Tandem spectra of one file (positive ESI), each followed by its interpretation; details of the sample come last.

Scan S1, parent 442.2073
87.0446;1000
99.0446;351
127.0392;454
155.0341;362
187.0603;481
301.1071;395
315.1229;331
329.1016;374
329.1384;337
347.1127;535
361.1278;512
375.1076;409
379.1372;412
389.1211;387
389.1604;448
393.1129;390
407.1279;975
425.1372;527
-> Ion C21H32NO9+, likely [M+NH4]+ of C21H28O9; structure open. Confidence 0.94. RT = 4.8 min

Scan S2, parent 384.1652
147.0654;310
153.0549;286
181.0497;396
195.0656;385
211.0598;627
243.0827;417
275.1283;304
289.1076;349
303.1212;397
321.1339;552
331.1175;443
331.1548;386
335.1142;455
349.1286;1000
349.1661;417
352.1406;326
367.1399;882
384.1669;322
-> Composition C18H26NO8+; not identified further. Confidence 1.00. RT = 4.8 min

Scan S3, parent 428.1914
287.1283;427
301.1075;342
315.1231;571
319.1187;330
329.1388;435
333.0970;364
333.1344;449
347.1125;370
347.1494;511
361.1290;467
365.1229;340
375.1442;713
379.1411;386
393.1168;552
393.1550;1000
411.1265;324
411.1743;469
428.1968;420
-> Ion C20H30NO9+, likely [M+NH4]+ of C20H26O9; structure open. Confidence 0.99. RT = 4.7 min

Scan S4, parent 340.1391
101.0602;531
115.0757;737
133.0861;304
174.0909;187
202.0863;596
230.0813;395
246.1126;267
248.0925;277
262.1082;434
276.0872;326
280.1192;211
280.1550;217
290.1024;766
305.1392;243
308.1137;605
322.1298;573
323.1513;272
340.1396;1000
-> Composition C16H22NO7+; not identified further. Confidence 1.00. RT = 4.7 min

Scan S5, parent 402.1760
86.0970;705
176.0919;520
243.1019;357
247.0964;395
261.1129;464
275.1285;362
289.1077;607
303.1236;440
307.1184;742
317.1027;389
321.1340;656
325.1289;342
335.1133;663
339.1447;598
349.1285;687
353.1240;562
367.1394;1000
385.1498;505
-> Composition C18H28NO9+; not identified further. Confidence 1.00. RT = 4.7 min

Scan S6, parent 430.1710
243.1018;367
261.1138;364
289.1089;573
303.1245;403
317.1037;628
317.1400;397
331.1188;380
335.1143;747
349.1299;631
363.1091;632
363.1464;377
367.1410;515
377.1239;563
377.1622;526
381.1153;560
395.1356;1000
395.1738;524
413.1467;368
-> Ion C19H28NO10+, likely [M+NH4]+ of C19H24O10; structure open. Confidence 0.97. RT = 4.7 min

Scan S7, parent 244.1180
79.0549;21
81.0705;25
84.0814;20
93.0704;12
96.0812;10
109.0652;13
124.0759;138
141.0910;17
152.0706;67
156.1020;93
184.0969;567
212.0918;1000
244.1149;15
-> Ion C11H18NO5+, likely [M+H]+ of C11H17NO5; structure open. Likely class: Carboxylic acids and derivatives. Confidence 0.97. RT = 4.8 min

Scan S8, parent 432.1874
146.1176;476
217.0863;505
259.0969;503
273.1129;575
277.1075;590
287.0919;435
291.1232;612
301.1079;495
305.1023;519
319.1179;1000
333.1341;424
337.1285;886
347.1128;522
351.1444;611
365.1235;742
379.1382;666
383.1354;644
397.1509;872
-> Composition C19H30NO10+; not identified further. Confidence 0.95. RT = 4.9 min

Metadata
Source given for the study: environmental samples
MS platform: Q Exactive
Preparation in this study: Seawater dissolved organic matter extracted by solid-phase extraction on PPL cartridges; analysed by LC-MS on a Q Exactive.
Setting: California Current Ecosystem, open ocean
Extract: solid-phase extraction, PPL cartridge
Material: seawater dissolved organic matter
Data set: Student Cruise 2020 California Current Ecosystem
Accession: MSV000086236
